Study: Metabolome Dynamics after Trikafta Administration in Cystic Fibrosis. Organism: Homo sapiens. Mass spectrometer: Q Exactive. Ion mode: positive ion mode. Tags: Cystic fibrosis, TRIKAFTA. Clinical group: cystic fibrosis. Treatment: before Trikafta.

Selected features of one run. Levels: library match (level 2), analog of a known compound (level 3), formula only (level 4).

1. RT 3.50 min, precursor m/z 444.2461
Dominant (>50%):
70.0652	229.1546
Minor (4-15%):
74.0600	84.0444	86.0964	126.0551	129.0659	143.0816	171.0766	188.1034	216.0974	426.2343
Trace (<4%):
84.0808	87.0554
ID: Ion C19H34N5O7+, likely [M+H]+ of C19H33N5O7; structure open. Confidence 1.00.
Peak formulas, by exact mass: m/z 426.2343 C19H32N5O6+ | m/z 229.1546 C11H21N2O3+ | m/z 216.0974 C8H14N3O4+ | m/z 188.1034 C7H14N3O3+ | m/z 171.0766 C7H11N2O3+ | m/z 143.0816 C6H11N2O2+ | m/z 129.0659 C5H9N2O2+ | m/z 126.0551 C6H8NO2+ | m/z 86.0964 C5H12N+ | m/z 84.0444 C4H6NO+ | m/z 74.0600 C3H8NO+ | m/z 70.0652 C4H8N+

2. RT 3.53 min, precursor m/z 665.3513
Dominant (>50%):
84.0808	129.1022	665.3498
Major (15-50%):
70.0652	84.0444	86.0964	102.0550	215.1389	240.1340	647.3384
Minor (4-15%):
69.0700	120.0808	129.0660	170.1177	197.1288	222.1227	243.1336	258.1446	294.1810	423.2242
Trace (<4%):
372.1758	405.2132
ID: Ion C31H49N6O10+, likely [M+H]+ of C31H48N6O10; structure open. Class: Carboxylic acids and derivatives. Confidence 1.00.
Peak formulas, by exact mass: m/z 665.3498 precursor | m/z 647.3384 C31H47N6O9+ | m/z 294.1810 C15H24N3O3+ | m/z 258.1446 C11H20N3O4+ | m/z 243.1336 C11H19N2O4+ | m/z 240.1340 C11H18N3O3+ | m/z 215.1389 C10H19N2O3+ | m/z 197.1288 C10H17N2O2+ | m/z 170.1177 C9H16NO2+ | m/z 129.1022 C6H13N2O+ | m/z 129.0660 C5H9N2O2+ | m/z 120.0808 C8H10N+ | m/z 102.0550 C4H8NO2+ | m/z 86.0964 C5H12N+ | m/z 84.0808 C5H10N+ | m/z 84.0444 C4H6NO+ | m/z 70.0652 C4H8N+ | m/z 69.0700 C5H9+
Structure candidates for C31H48N6O10 [M+H]+, most likely first: CCC(C)C(NC(=O)C(N)CCC(=O)O)C(=O)NC(CCC(=O)O)C(=O)NC(CCCCN)C(=O)NC(Cc1ccccc1)C(=O)O (in silico) (0.21) | other (0.79)

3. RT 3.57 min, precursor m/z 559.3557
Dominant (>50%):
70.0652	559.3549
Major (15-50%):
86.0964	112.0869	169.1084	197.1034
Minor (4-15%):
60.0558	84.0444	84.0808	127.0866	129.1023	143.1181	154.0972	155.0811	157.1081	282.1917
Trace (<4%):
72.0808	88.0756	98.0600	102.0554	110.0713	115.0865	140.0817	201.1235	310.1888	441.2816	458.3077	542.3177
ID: Ion C24H47N8O7+, likely [M+H]+ of C24H46N8O7; structure open. Confidence 0.96.
Peak formulas, by exact mass: m/z 559.3549 precursor | m/z 441.2816 C20H37N6O5+ | m/z 201.1235 C9H17N2O3+ | m/z 197.1034 C8H13N4O2+ | m/z 169.1084 C7H13N4O+ | m/z 157.1081 C6H13N4O+ | m/z 155.0811 C7H11N2O2+ | m/z 154.0972 C7H12N3O+ | m/z 143.1181 C7H15N2O+ | m/z 140.0817 C6H10N3O+ | m/z 129.1023 C6H13N2O+ | m/z 127.0866 C6H11N2O+ | m/z 115.0865 C5H11N2O+ | m/z 112.0869 C5H10N3+ | m/z 110.0713 C5H8N3+ | m/z 98.0600 C5H8NO+ | m/z 86.0964 C5H12N+ | m/z 84.0808 C5H10N+ | m/z 84.0444 C4H6NO+ | m/z 72.0808 C4H10N+ | m/z 70.0652 C4H8N+
Structure candidates for C24H46N8O7 [M+H]+, most likely first: CC(C)CC(NC(=O)CNC(=O)C(N)CCCNC(=N)N)C(=O)NC(CC(C)C)C(=O)NC(C(=O)O)C(C)O (in silico) (0.06) | CCC(C)C(NC(=O)CNC(=O)C(N)CCCNC(=N)N)C(=O)NC(C(=O)NC(C(=O)O)C(C)O)C(C)CC (in silico) (0.04) | other (0.90)

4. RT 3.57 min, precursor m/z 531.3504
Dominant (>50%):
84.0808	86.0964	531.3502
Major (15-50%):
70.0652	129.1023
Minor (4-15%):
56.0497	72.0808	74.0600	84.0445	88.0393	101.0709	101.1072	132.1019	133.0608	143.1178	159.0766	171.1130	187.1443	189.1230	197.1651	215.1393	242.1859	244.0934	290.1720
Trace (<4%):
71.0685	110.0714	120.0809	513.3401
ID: Ion C24H47N6O7+, likely [M+H]+ of C24H46N6O7; structure open. Confidence 0.94.
Peak formulas, by exact mass: m/z 531.3502 precursor | m/z 290.1720 C12H24N3O5+ | m/z 244.0934 C9H14N3O5+ | m/z 242.1859 C12H24N3O2+ | m/z 215.1393 C10H19N2O3+ | m/z 197.1651 C11H21N2O+ | m/z 189.1230 C8H17N2O3+ | m/z 187.1443 C9H19N2O2+ | m/z 171.1130 C8H15N2O2+ | m/z 159.0766 C6H11N2O3+ | m/z 143.1178 C7H15N2O+ | m/z 133.0608 C4H9N2O3+ | m/z 132.1019 C6H14NO2+ | m/z 129.1023 C6H13N2O+ | m/z 101.1072 C5H13N2+ | m/z 101.0709 C4H9N2O+ | m/z 88.0393 C3H6NO2+ | m/z 86.0964 C5H12N+ | m/z 84.0808 C5H10N+ | m/z 84.0445 C4H6NO+ | m/z 74.0600 C3H8NO+ | m/z 72.0808 C4H10N+ | m/z 70.0652 C4H8N+ | m/z 56.0497 C3H6N+
Structure candidates for C24H46N6O7 [M+H]+, most likely first: CC(C)CC(NC(=O)CNC(=O)C(NC(=O)C(CC(C)C)NC(=O)C(N)CCCCN)C(C)O)C(=O)O (in silico) (0.07) | CCC(C)C(NC(=O)CNC(=O)C(NC(=O)C(CC(C)C)NC(=O)C(N)CCCCN)C(C)O)C(=O)O (in silico) (0.03) | other (0.90)

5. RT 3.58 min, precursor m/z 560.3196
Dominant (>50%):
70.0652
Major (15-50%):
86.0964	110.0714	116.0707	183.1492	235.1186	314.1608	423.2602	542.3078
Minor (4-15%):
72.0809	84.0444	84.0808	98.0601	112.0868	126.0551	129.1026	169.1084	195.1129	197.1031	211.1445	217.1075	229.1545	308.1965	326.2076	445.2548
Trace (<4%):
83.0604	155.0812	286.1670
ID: Ion C27H42N7O6+, likely [M+H]+ of C27H41N7O6; structure open. Class: Polypeptides. Confidence 0.99.
Peak formulas, by exact mass: m/z 542.3078 C27H40N7O5+ | m/z 445.2548 C22H33N6O4+ | m/z 423.2602 C21H35N4O5+ | m/z 308.1965 C16H26N3O3+ | m/z 229.1545 C11H21N2O3+ | m/z 211.1445 C11H19N2O2+ | m/z 197.1031 C8H13N4O2+ | m/z 195.1129 C10H15N2O2+ | m/z 183.1492 C10H19N2O+ | m/z 169.1084 C7H13N4O+ | m/z 129.1026 C6H13N2O+ | m/z 126.0551 C6H8NO2+ | m/z 116.0707 C5H10NO2+ | m/z 112.0868 C5H10N3+ | m/z 110.0714 C5H8N3+ | m/z 98.0601 C5H8NO+ | m/z 86.0964 C5H12N+ | m/z 84.0808 C5H10N+ | m/z 84.0444 C4H6NO+ | m/z 72.0809 C4H10N+ | m/z 70.0652 C4H8N+

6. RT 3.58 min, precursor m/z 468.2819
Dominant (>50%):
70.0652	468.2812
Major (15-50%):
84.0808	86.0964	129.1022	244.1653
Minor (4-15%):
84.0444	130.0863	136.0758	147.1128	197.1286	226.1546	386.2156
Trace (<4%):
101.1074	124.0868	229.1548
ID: Ion C22H38N5O6+, likely [M+H]+ of C22H37N5O6; structure open. Class: Polypeptides. Confidence 0.98.
Peak formulas, by exact mass: m/z 468.2812 precursor | m/z 244.1653 C11H22N3O3+ | m/z 226.1546 C11H20N3O2+ | m/z 197.1286 C10H17N2O2+ | m/z 147.1128 C6H15N2O2+ | m/z 136.0758 C8H10NO+ | m/z 130.0863 C6H12NO2+ | m/z 129.1022 C6H13N2O+ | m/z 86.0964 C5H12N+ | m/z 84.0808 C5H10N+ | m/z 84.0444 C4H6NO+ | m/z 70.0652 C4H8N+
Structure candidates for C22H37N5O6 [M+H]+, most likely first: CC(C)CC(NC(=O)C1CCC(=O)N1)C(=O)N1CCCC1C(=O)NC(CCCCN)C(=O)O (in silico) (0.12) | CCC(C)C(NC(=O)C1CCC(=O)N1)C(=O)N1CCCC1C(=O)NC(CCCCN)C(=O)O (in silico) (0.06) | other (0.82)

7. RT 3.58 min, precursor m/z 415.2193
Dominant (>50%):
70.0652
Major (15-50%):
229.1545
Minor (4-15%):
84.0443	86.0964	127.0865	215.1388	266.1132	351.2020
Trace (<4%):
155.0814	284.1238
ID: Ion C18H31N4O7+, likely [M+H]+ of C18H30N4O7; structure open. Class: Polypeptides. Confidence 1.00.
Peak formulas, by exact mass: m/z 351.2020 C17H27N4O4+ | m/z 266.1132 C12H16N3O4+ | m/z 229.1545 C11H21N2O3+ | m/z 215.1388 C10H19N2O3+ | m/z 127.0865 C6H11N2O+ | m/z 86.0964 C5H12N+ | m/z 84.0443 C4H6NO+ | m/z 70.0652 C4H8N+
Structure candidates for C18H30N4O7 [M+H]+, most likely first: CCC(C)C(NC(=O)C1CCCN1C(=O)CNC(=O)C(N)CCC(=O)O)C(=O)O (in silico) (0.06) | CC(C)CC(NC(=O)C1CCCN1C(=O)CNC(=O)C(N)CCC(=O)O)C(=O)O (in silico) (0.04) | other (0.90)

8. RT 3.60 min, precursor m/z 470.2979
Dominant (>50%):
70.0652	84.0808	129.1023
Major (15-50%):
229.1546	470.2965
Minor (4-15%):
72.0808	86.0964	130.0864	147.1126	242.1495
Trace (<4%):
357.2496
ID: Ion C22H40N5O6+, likely [M+H]+ of C22H39N5O6; structure open. Confidence 0.97.
Peak formulas, by exact mass: m/z 470.2965 precursor | m/z 242.1495 C11H20N3O3+ | m/z 229.1546 C11H21N2O3+ | m/z 147.1126 C6H15N2O2+ | m/z 130.0864 C6H12NO2+ | m/z 129.1023 C6H13N2O+ | m/z 86.0964 C5H12N+ | m/z 84.0808 C5H10N+ | m/z 72.0808 C4H10N+ | m/z 70.0652 C4H8N+

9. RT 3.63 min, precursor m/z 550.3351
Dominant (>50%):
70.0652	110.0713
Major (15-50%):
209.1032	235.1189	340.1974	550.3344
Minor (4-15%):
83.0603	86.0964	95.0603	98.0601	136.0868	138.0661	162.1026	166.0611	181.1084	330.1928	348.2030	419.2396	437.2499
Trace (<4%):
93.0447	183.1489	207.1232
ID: Ion C26H44N7O6+, likely [M+H]+ of C26H43N7O6; structure open. Class: Polypeptides. Confidence 0.99.
Peak formulas, by exact mass: m/z 550.3344 precursor | m/z 437.2499 C20H33N6O5+ | m/z 419.2396 C20H31N6O4+ | m/z 348.2030 C17H26N5O3+ | m/z 340.1974 C15H26N5O4+ | m/z 330.1928 C17H24N5O2+ | m/z 235.1189 C11H15N4O2+ | m/z 209.1032 C9H13N4O2+ | m/z 181.1084 C8H13N4O+ | m/z 166.0611 C7H8N3O2+ | m/z 162.1026 C9H12N3+ | m/z 138.0661 C6H8N3O+ | m/z 136.0868 C7H10N3+ | m/z 110.0713 C5H8N3+ | m/z 98.0601 C5H8NO+ | m/z 95.0603 C5H7N2+ | m/z 86.0964 C5H12N+ | m/z 83.0603 C4H7N2+ | m/z 70.0652 C4H8N+

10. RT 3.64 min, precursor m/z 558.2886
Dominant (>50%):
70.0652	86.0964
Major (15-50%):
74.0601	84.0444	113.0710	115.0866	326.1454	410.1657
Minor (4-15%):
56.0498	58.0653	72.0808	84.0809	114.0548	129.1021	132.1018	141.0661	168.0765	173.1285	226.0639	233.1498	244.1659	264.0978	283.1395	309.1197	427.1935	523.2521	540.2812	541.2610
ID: Ion C23H40N7O9+, likely [M+H]+ of C23H39N7O9; structure open. Confidence 0.93.
Peak formulas, by exact mass: m/z 541.2610 C23H37N6O9+ | m/z 523.2521 C23H35N6O8+ | m/z 427.1935 C17H27N6O7+ | m/z 410.1657 C17H24N5O7+ | m/z 309.1197 C13H17N4O5+ | m/z 264.0978 C12H14N3O4+ | m/z 244.1659 C11H22N3O3+ | m/z 233.1498 C10H21N2O4+ | m/z 173.1285 C8H17N2O2+ | m/z 168.0765 C7H10N3O2+ | m/z 141.0661 C6H9N2O2+ | m/z 132.1018 C6H14NO2+ | m/z 129.1021 C6H13N2O+ | m/z 115.0866 C5H11N2O+ | m/z 114.0548 C5H8NO2+ | m/z 113.0710 C5H9N2O+ | m/z 86.0964 C5H12N+ | m/z 84.0809 C5H10N+ | m/z 84.0444 C4H6NO+ | m/z 74.0601 C3H8NO+ | m/z 72.0808 C4H10N+ | m/z 70.0652 C4H8N+ | m/z 58.0653 C3H8N+ | m/z 56.0498 C3H6N+

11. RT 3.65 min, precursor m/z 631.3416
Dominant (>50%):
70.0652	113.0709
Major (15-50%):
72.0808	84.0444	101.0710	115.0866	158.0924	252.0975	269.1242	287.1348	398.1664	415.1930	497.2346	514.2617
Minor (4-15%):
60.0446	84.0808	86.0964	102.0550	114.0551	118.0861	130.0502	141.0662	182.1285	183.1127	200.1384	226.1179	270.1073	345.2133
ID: Ion C26H47N8O10+, likely [M+H]+ of C26H46N8O10; structure open. Class: Carboxylic acids and derivatives. Confidence 0.92.
Peak formulas, by exact mass: m/z 514.2617 C21H36N7O8+ | m/z 497.2346 C21H33N6O8+ | m/z 415.1930 C16H27N6O7+ | m/z 398.1664 C16H24N5O7+ | m/z 252.0975 C11H14N3O4+ | m/z 226.1179 C10H16N3O3+ | m/z 183.1127 C9H15N2O2+ | m/z 182.1285 C9H16N3O+ | m/z 158.0924 C6H12N3O2+ | m/z 141.0662 C6H9N2O2+ | m/z 130.0502 C5H8NO3+ | m/z 118.0861 C5H12NO2+ | m/z 115.0866 C5H11N2O+ | m/z 114.0551 C5H8NO2+ | m/z 113.0709 C5H9N2O+ | m/z 102.0550 C4H8NO2+ | m/z 101.0710 C4H9N2O+ | m/z 86.0964 C5H12N+ | m/z 84.0808 C5H10N+ | m/z 84.0444 C4H6NO+ | m/z 72.0808 C4H10N+ | m/z 70.0652 C4H8N+ | m/z 60.0446 C2H6NO+
Structure candidates for C26H46N8O10 [M+H]+, most likely first: CC(=O)NC(CO)C(=O)NC(CCCNC(N)=O)C(=O)NC(CCC(N)=O)C(=O)NC(C(=O)NC(C(=O)O)C(C)C)C(C)C (in silico) (0.17) | other (0.83)

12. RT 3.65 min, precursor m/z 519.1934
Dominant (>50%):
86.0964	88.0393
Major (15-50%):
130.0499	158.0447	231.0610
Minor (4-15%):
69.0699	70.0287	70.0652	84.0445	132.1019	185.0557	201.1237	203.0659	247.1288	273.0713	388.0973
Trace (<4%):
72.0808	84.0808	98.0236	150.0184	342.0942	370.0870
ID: Ion C20H31N4O12+, likely [M+H]+ of C20H30N4O12; structure open. Class: Carboxylic acids and derivatives. Confidence 1.00.
Peak formulas, by exact mass: m/z 388.0973 C14H18N3O10+ | m/z 273.0713 C10H13N2O7+ | m/z 247.1288 C10H19N2O5+ | m/z 231.0610 C8H11N2O6+ | m/z 203.0659 C7H11N2O5+ | m/z 201.1237 C9H17N2O3+ | m/z 185.0557 C7H9N2O4+ | m/z 158.0447 C6H8NO4+ | m/z 132.1019 C6H14NO2+ | m/z 130.0499 C5H8NO3+ | m/z 88.0393 C3H6NO2+ | m/z 86.0964 C5H12N+ | m/z 84.0445 C4H6NO+ | m/z 70.0652 C4H8N+ | m/z 70.0287 C3H4NO+ | m/z 69.0699 C5H9+
Structure candidates for C20H30N4O12 [M+H]+, most likely first: CCC(C)C(NC(=O)C(CC(=O)O)NC(=O)C(CC(=O)O)NC(=O)C(CC(=O)O)NC(C)=O)C(=O)O (in silico) (0.15) | other (0.85)

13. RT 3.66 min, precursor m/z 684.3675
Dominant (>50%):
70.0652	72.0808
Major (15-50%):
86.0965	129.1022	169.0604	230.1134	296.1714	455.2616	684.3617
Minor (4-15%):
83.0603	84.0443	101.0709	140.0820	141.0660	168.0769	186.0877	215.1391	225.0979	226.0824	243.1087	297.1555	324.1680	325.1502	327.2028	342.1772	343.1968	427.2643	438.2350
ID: Ion C29H50N9O10+, likely [M+H]+ of C29H49N9O10; structure open. Class: Polypeptides. Confidence 0.98.
Peak formulas, by exact mass: m/z 684.3617 precursor | m/z 243.1087 C9H15N4O4+ | m/z 230.1134 C9H16N3O4+ | m/z 226.0824 C9H12N3O4+ | m/z 215.1391 C10H19N2O3+ | m/z 186.0877 C7H12N3O3+ | m/z 169.0604 C7H9N2O3+ | m/z 168.0769 C7H10N3O2+ | m/z 141.0660 C6H9N2O2+ | m/z 140.0820 C6H10N3O+ | m/z 129.1022 C6H13N2O+ | m/z 101.0709 C4H9N2O+ | m/z 86.0965 C5H12N+ | m/z 84.0443 C4H6NO+ | m/z 83.0603 C4H7N2+ | m/z 72.0808 C4H10N+ | m/z 70.0652 C4H8N+

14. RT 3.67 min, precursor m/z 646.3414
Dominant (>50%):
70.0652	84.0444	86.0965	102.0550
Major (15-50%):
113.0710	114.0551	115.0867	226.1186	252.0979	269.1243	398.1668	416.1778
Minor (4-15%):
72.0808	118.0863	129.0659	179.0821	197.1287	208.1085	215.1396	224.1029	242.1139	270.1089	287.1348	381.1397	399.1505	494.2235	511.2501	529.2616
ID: Ion C27H48N7O11+, likely [M+H]+ of C27H47N7O11; structure open. Class: Carboxylic acids and derivatives. Confidence 0.96.
Peak formulas, by exact mass: m/z 529.2616 C22H37N6O9+ | m/z 511.2501 C22H35N6O8+ | m/z 494.2235 C19H34N4O11+• | m/z 416.1778 C16H26N5O8+ | m/z 399.1505 C16H23N4O8+ | m/z 252.0979 C11H14N3O4+ | m/z 226.1186 C10H16N3O3+ | m/z 224.1029 C10H14N3O3+ | m/z 215.1396 C10H19N2O3+ | m/z 208.1085 C10H14N3O2+ | m/z 197.1287 C10H17N2O2+ | m/z 179.0821 C9H11N2O2+ | m/z 129.0659 C5H9N2O2+ | m/z 118.0863 C5H12NO2+ | m/z 115.0867 C5H11N2O+ | m/z 114.0551 C5H8NO2+ | m/z 113.0710 C5H9N2O+ | m/z 102.0550 C4H8NO2+ | m/z 86.0965 C5H12N+ | m/z 84.0444 C4H6NO+ | m/z 72.0808 C4H10N+ | m/z 70.0652 C4H8N+

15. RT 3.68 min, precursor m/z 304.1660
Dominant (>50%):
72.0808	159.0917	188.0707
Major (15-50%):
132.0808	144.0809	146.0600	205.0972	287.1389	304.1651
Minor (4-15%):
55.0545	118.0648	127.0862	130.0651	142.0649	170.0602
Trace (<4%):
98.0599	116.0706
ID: [M+H]+ of C16H21N3O3. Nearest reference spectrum Val-trp, c1(CC(NC(=O)C(N)C(C)C)C(=O)O)c[nH]c2ccccc12; the fit is partial, so an isomer is as likely. Belongs to Organic acids and derivatives / Carboxylic acids and derivatives.
Peak formulas, by exact mass: m/z 304.1651 precursor | m/z 287.1389 C16H19N2O3+ | m/z 205.0972 C11H13N2O2+ | m/z 188.0707 C11H10NO2+ | m/z 170.0602 C11H8NO+ | m/z 159.0917 C10H11N2+ | m/z 146.0600 C9H8NO+ | m/z 144.0809 C10H10N+ | m/z 132.0808 C9H10N+ | m/z 130.0651 C9H8N+ | m/z 127.0862 C6H11N2O+ | m/z 116.0706 C5H10NO2+ | m/z 72.0808 C4H10N+ | m/z 55.0545 C4H7+

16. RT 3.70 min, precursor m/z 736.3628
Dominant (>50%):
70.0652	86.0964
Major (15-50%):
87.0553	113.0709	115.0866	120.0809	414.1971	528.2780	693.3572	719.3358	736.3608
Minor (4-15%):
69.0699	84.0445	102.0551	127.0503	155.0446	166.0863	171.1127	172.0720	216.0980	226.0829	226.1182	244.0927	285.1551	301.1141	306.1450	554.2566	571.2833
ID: Ion C32H50N9O11+, likely [M+H]+ of C32H49N9O11; structure open. Confidence 0.97.
Peak formulas, by exact mass: m/z 736.3608 precursor | m/z 719.3358 C32H47N8O11+ | m/z 693.3572 C31H49N8O10+ | m/z 571.2833 C23H39N8O9+ | m/z 554.2566 C23H36N7O9+ | m/z 528.2780 C22H38N7O8+ | m/z 244.0927 C9H14N3O5+ | m/z 226.1182 C10H16N3O3+ | m/z 216.0980 C8H14N3O4+ | m/z 172.0720 C6H10N3O3+ | m/z 171.1127 C8H15N2O2+ | m/z 166.0863 C9H12NO2+ | m/z 155.0446 C6H7N2O3+ | m/z 127.0503 C5H7N2O2+ | m/z 120.0809 C8H10N+ | m/z 115.0866 C5H11N2O+ | m/z 113.0709 C5H9N2O+ | m/z 102.0551 C4H8NO2+ | m/z 87.0553 C3H7N2O+ | m/z 86.0964 C5H12N+ | m/z 84.0445 C4H6NO+ | m/z 70.0652 C4H8N+ | m/z 69.0699 C5H9+

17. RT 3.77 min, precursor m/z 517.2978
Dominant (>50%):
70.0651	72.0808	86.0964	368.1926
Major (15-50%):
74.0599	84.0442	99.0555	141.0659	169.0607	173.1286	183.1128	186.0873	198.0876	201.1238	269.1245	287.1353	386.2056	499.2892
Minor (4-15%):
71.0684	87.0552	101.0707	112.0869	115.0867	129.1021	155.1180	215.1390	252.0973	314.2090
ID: Ion C22H41N6O8+, likely [M+H]+ of C22H40N6O8; structure open. Class: Carboxylic acids and derivatives. Confidence 0.97.
Peak formulas, by exact mass: m/z 499.2892 C22H39N6O7+ | m/z 368.1926 C16H26N5O5+ | m/z 287.1353 C11H19N4O5+ | m/z 269.1245 C11H17N4O4+ | m/z 252.0973 C11H14N3O4+ | m/z 215.1390 C10H19N2O3+ | m/z 201.1238 C9H17N2O3+ | m/z 198.0876 C8H12N3O3+ | m/z 186.0873 C7H12N3O3+ | m/z 183.1128 C9H15N2O2+ | m/z 173.1286 C8H17N2O2+ | m/z 169.0607 C7H9N2O3+ | m/z 155.1180 C8H15N2O+ | m/z 141.0659 C6H9N2O2+ | m/z 129.1021 C6H13N2O+ | m/z 115.0867 C5H11N2O+ | m/z 112.0869 C5H10N3+ | m/z 101.0707 C4H9N2O+ | m/z 99.0555 C4H7N2O+ | m/z 87.0552 C3H7N2O+ | m/z 86.0964 C5H12N+ | m/z 84.0442 C4H6NO+ | m/z 74.0599 C3H8NO+ | m/z 72.0808 C4H10N+ | m/z 70.0651 C4H8N+

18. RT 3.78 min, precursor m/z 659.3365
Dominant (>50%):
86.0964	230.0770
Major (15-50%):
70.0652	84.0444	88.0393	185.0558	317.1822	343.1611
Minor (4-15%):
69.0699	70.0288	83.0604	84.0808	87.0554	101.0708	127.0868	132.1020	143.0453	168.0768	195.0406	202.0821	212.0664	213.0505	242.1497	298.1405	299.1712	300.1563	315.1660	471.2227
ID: Ion C27H47N8O11+, likely [M+H]+ of C27H46N8O11; structure open. Class: Polypeptides. Confidence 0.99.
Peak formulas, by exact mass: m/z 242.1497 C11H20N3O3+ | m/z 230.0770 C8H12N3O5+ | m/z 213.0505 C8H9N2O5+ | m/z 212.0664 C8H10N3O4+ | m/z 202.0821 C7H12N3O4+ | m/z 185.0558 C7H9N2O4+ | m/z 168.0768 C7H10N3O2+ | m/z 143.0453 C5H7N2O3+ | m/z 132.1020 C6H14NO2+ | m/z 127.0868 C6H11N2O+ | m/z 101.0708 C4H9N2O+ | m/z 88.0393 C3H6NO2+ | m/z 87.0554 C3H7N2O+ | m/z 86.0964 C5H12N+ | m/z 84.0808 C5H10N+ | m/z 84.0444 C4H6NO+ | m/z 83.0604 C4H7N2+ | m/z 70.0652 C4H8N+ | m/z 70.0288 C3H4NO+ | m/z 69.0699 C5H9+

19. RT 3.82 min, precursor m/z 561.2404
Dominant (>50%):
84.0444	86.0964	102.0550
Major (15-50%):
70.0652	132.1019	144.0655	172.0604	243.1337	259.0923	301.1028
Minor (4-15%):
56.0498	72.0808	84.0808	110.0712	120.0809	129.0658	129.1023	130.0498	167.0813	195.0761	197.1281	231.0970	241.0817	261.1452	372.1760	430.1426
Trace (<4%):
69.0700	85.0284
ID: Ion C23H37N4O12+, likely [M+H]+ of C23H36N4O12; structure open. Class: Polypeptides. Confidence 0.99.
Peak formulas, by exact mass: m/z 372.1760 C16H26N3O7+ | m/z 301.1028 C12H17N2O7+ | m/z 261.1452 C11H21N2O5+ | m/z 259.0923 C10H15N2O6+ | m/z 243.1337 C11H19N2O4+ | m/z 241.0817 C10H13N2O5+ | m/z 231.0970 C9H15N2O5+ | m/z 197.1281 C10H17N2O2+ | m/z 195.0761 C9H11N2O3+ | m/z 172.0604 C7H10NO4+ | m/z 167.0813 C8H11N2O2+ | m/z 144.0655 C6H10NO3+ | m/z 132.1019 C6H14NO2+ | m/z 130.0498 C5H8NO3+ | m/z 129.1023 C6H13N2O+ | m/z 129.0658 C5H9N2O2+ | m/z 120.0809 C8H10N+ | m/z 110.0712 C5H8N3+ | m/z 102.0550 C4H8NO2+ | m/z 86.0964 C5H12N+ | m/z 84.0808 C5H10N+ | m/z 84.0444 C4H6NO+ | m/z 72.0808 C4H10N+ | m/z 70.0652 C4H8N+ | m/z 56.0498 C3H6N+
Structure candidates for C23H36N4O12 [M+H]+, most likely first: CCC(C)C(NC(=O)C(CCC(=O)O)NC(=O)C(CCC(=O)O)NC(=O)C(CCC(=O)O)NC(C)=O)C(=O)O (in silico) (0.17) | other (0.83)

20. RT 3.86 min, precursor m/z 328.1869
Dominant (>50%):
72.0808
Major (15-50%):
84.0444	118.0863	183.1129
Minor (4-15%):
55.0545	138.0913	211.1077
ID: Ion C15H26N3O5+, likely [M+H]+ of C15H25N3O5; structure open. Confidence 0.93.
Peak formulas, by exact mass: m/z 211.1077 C10H15N2O3+ | m/z 183.1129 C9H15N2O2+ | m/z 138.0913 C8H12NO+ | m/z 118.0863 C5H12NO2+ | m/z 84.0444 C4H6NO+ | m/z 72.0808 C4H10N+ | m/z 55.0545 C4H7+
Structure candidates, most likely first: CC(C)C(NC(=O)C(NC(=O)C1CCC(=O)N1)C(C)C)C(=O)O as [M+H]+ (in silico) (0.19) | Glu-Val-Val, CC(C)C(NC(=O)C(NC(=O)C(N)CCC(=O)O)C(C)C)C(=O)O as [M+H-H2O]+ (0.11) | other (0.70)
